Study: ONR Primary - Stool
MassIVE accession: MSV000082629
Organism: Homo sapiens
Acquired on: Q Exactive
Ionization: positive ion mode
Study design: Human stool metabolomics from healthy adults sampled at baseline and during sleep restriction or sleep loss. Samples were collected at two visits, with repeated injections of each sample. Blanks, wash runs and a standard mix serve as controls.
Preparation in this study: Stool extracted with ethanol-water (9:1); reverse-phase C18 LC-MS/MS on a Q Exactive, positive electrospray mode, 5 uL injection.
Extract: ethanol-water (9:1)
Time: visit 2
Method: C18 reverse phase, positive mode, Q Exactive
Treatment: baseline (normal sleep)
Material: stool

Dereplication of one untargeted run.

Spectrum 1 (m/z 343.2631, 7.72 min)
57.0703   8 [C4H9+];
129.0701   15 [C10H9+];
143.0856   14 [C11H11+];
145.1012   23 [C11H13+];
147.9171   7;
147.9301   6;
161.8123   6;
171.1172   23 [C13H15+];
185.1318   59 [C14H17+];
199.1478   100 [C15H19+];
219.0926   8;
231.0237   7;
234.7761   7;
283.2415   74 [C21H31+ (loss of C2H4O2)];
328.1501   8;
343.2620   9 [C23H35O2+ precursor]
Interpretation: The ion is C23H35O2+. Confidence 1.00.
Ranked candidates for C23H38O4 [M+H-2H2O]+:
  11% Meteneprost, C=C1CC(O)C(C=CC(O)C(C)(C)CCCC)C1CC=CCCCC(=O)O
  89% something else

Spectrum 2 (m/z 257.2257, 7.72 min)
57.0704   10 [C4H9+];
108.9011   6;
131.0855   15 [C10H11+];
145.1013   15 [C11H13+];
159.1171   11 [C12H15+ (loss of C7H14)];
173.1324   30 [C13H17+ (loss of C6H12)];
175.1481   8 [C13H19+ (loss of C6H10)];
187.1488   10 [C14H19+ (loss of C5H10)];
245.2081   7;
257.2263   100 [C19H29+ precursor]
Interpretation: The ion is C19H29+. Confidence 0.99.
Ranked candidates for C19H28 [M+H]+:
  30% CC(C)c1ccc2c(c1)CCC1C(C)CCCC21C
  7% C=C(C)c1cc2c(cc1C)C(C)(C)C(C)CC2(C)C
  63% something else

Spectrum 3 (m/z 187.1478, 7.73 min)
56.8955   4;
57.0706   5 [C4H9+];
67.0547   4 [C5H7+];
83.0856   9 [C6H11+];
88.0218   48;
91.0541   12 [C7H7+ (loss of C7H12)];
105.0697   9 [C8H9+ (loss of C6H10)];
115.9197   5;
117.0700   13 [C9H9+ (loss of C5H10)];
122.9646   9;
131.0855   49 [C10H11+ (loss of C4H8)];
145.1007   49 [C11H13+ (loss of C3H6)];
159.1163   8 [C12H15+ (loss of C2H4)];
164.9850   9;
187.1480   100 [C14H19+ precursor]
Interpretation: The ion is C14H19+. Confidence 1.00.

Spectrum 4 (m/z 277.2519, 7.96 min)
55.0546   3;
67.0545   17 [C5H7+];
81.0338   4;
81.0700   7 [C6H9+];
95.0491   100 [C6H7O+];
95.0854   7 [C7H11+];
109.1014   3;
119.0853   3;
277.2518   38 [C19H33O+ precursor]
Interpretation: The ion is C19H33O+. Confidence 1.00.
Ranked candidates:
  8% 1-(furan-2-yl)pentadecan-1-ol, CCCCCCCCCCCCCCC(O)c1ccco1 as [M+H-H2O]+
  6% 2-[(E)-pentadec-1-enyl]furan, CCCCCCCCCCCCCC=Cc1ccco1 as [M+H]+
  86% something else

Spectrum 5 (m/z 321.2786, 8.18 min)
67.0546   12 [C5H7+];
69.0702   6 [C5H9+];
81.0700   17 [C6H9+];
83.0858   4 [C6H11+];
87.0438   5 [C4H7O2+];
93.0699   6 [C7H9+];
95.0489   22 [C6H7O+];
95.0857   13 [C7H11+];
109.1012   5 [C8H13+];
113.0597   100 [C6H9O2+];
121.1009   16 [C9H13+];
123.1168   4 [C9H15+];
135.1167   6 [C10H15+];
149.1328   5 [C11H17+];
225.1853   4;
239.2005   14 [C15H27O2+ (loss of C6H10)];
247.2414   4 [C18H31+ (loss of C3H6O2)];
321.2786   17 [C21H37O2+ precursor]
Interpretation: Ion C21H37O2+, likely [M+H]+ of C21H36O2; structure open. Confidence 0.71.

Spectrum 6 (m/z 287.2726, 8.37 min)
67.0546   10 [C5H7+];
79.0545   9 [C6H7+];
81.0700   30 [C6H9+];
91.0544   10 [C7H7+];
93.0698   10 [C7H9+];
95.0856   9 [C7H11+];
105.0700   10 [C8H9+];
107.0855   13 [C8H11+];
109.1016   10 [C8H13+];
119.0854   28 [C9H11+];
121.1009   30 [C9H13+];
133.1011   27 [C10H13+];
135.1171   11 [C10H15+];
147.1169   24 [C11H15+];
161.1330   19 [C12H17+];
175.1483   12 [C13H19+];
191.1787   8 [C14H23+ (loss of C7H12)];
287.2733   100 [C21H35+ precursor]
Interpretation: The ion is C21H35+. Confidence 0.99.

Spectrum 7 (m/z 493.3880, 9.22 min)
81.0701   13 [C6H9+];
88.9712   6;
101.0595   6 [C5H9O2+];
109.1014   22 [C8H13+];
125.0599   10 [C7H9O2+];
127.8548   6;
149.0961   31 [C10H13O+];
185.9418   6;
191.1060   14 [C12H15O2+];
201.0941   7;
206.8364   6;
209.1172   100 [C12H17O3+];
392.4065   6;
493.3878   14 [C30H53O5+ precursor]
Interpretation: Tentative composition C30H53O5+. Confidence 0.65.

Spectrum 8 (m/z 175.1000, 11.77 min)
93.0449   2 [C5H5N2+ (loss of C4H6N2)];
107.0600   1 [C6H7N2+ (loss of C3H4N2)];
121.0757   1 [C7H9N2+ (loss of C2H2N2)];
132.0804   1;
133.0759   7 [C8H9N2+ (loss of CH2N2)];
134.0710   12 [C7H8N3+ (loss of C2H3N)];
135.0548   4;
135.0658   1 [C6H7N4+ (loss of C3H4)];
135.0785   1;
135.0911   1 [C8H11N2+ (loss of CN2)];
136.0991   2;
147.0911   3;
148.0867   13 [C8H10N3+ (loss of HCN)];
157.0761   3;
158.0710   14 [C9H8N3+ (loss of NH3)];
159.0667   3 [C8H7N4+ (loss of CH4)];
159.0913   1;
175.0976   100 [C9H11N4+ precursor]
Interpretation: The ion is C9H11N4+. Confidence 0.91.
